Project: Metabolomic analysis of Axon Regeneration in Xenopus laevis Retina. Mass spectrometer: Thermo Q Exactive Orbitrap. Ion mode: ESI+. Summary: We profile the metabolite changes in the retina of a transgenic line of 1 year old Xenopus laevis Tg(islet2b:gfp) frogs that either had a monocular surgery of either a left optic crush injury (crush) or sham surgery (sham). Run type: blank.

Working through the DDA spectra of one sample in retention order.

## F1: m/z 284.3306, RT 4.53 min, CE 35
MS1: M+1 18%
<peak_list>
<ion mz="57.0706" ab="2" ann="C4H9+"/>
<ion mz="60.0815" ab="9" ann="C3H10N+"/>
<ion mz="71.0821" ab="1"/>
<ion mz="71.0861" ab="1" ann="C5H11+"/>
<ion mz="85.1016" ab="1" ann="C6H13+ (C13H29N lost)"/>
<ion mz="89.0601" ab="1"/>
<ion mz="239.1485" ab="1"/>
<ion mz="284.3306" ab="100" ann="C19H42N+ (precursor)"/>
</peak_list>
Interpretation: Likely formula C19H42N ([M]+, ion C19H42N+). Class: Organonitrogen compounds.
Candidates for C19H42N [M]+, with the chance of each: cetrimonium, CCCCCCCCCCCCCCCC[N+](C)(C)C, p=14%; other, p=86%

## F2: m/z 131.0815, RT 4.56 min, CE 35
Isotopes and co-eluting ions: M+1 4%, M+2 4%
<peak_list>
<ion mz="70.0657" ab="6" ann="C4H8N+ (CH3NO2 lost)"/>
<ion mz="72.0814" ab="2" ann="C4H10N+ (CHNO2 lost)"/>
<ion mz="73.0653" ab="3" ann="C4H9O+ (CH2N2O lost)"/>
<ion mz="81.0541" ab="2"/>
<ion mz="86.0604" ab="7" ann="C4H8NO+ (CH3NO lost)"/>
<ion mz="88.0761" ab="8" ann="C4H10NO+ (HNCO lost)"/>
<ion mz="90.0553" ab="2" ann="C3H8NO2+ (C2H3N lost)"/>
<ion mz="90.0917" ab="4"/>
<ion mz="114.0914" ab="7"/>
<ion mz="131.0814" ab="100" ann="C5H11N2O2+ (precursor)"/>
</peak_list>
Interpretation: The ion is C5H11N2O2+.

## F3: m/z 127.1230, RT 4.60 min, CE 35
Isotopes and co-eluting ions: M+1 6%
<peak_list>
<ion mz="58.0658" ab="6" ann="C3H8N+ (C4H7N lost)"/>
<ion mz="84.0813" ab="100" ann="C5H10N+ (C2H5N lost)"/>
<ion mz="109.0761" ab="2"/>
<ion mz="127.1230" ab="31" ann="C7H15N2+ (precursor)"/>
</peak_list>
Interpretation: The ion is C7H15N2+.

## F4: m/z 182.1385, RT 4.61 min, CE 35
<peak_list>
<ion mz="59.0499" ab="67" ann="C3H7O+ (C4H13NO3 lost)"/>
<ion mz="83.0861" ab="16" ann="C6H11+ (CH9NO4 lost)"/>
<ion mz="89.0602" ab="37" ann="C4H9O2+ (C3H11NO2 lost)"/>
<ion mz="100.1124" ab="28"/>
<ion mz="103.0756" ab="100" ann="C5H11O2+ (C2H9NO2 lost)"/>
<ion mz="133.0856" ab="12" ann="C6H13O3+ (CH7NO lost)"/>
<ion mz="137.1071" ab="13"/>
<ion mz="141.1134" ab="20"/>
<ion mz="154.1336" ab="15"/>
<ion mz="165.1119" ab="55" ann="C7H17O4+ (NH3 lost)"/>
</peak_list>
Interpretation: The ion is C7H20NO4+. Class: Organooxygen compounds.

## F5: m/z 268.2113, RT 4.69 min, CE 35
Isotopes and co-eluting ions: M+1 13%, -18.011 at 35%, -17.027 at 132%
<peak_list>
<ion mz="57.0342" ab="6" ann="C3H5O+"/>
<ion mz="59.0499" ab="100" ann="C3H7O+"/>
<ion mz="89.0602" ab="4" ann="C4H9O2+ (C8H21NO3 lost)"/>
<ion mz="91.8623" ab="2"/>
<ion mz="100.0759" ab="3"/>
<ion mz="117.0911" ab="29" ann="C6H13O2+ (C6H17NO3 lost)"/>
<ion mz="135.1012" ab="2"/>
<ion mz="175.1326" ab="8" ann="C9H19O3+ (C3H11NO2 lost)"/>
<ion mz="251.1848" ab="34" ann="C12H27O5+ (NH3 lost)"/>
</peak_list>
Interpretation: Likely formula C12H26O5 ([M+NH4]+, ion C12H30NO5+). Class: Organooxygen compounds.
Candidates for C12H26O5 [M+NH4]+, with the chance of each: 3-[3-[3-(3-hydroxypropoxy)propoxy]propoxy]propan-1-ol, OCCCOCCCOCCCOCCCO, p=48%; Tetrapropylene glycol, CC(O)COC(C)COC(C)COC(C)CO, p=23%; other, p=29%
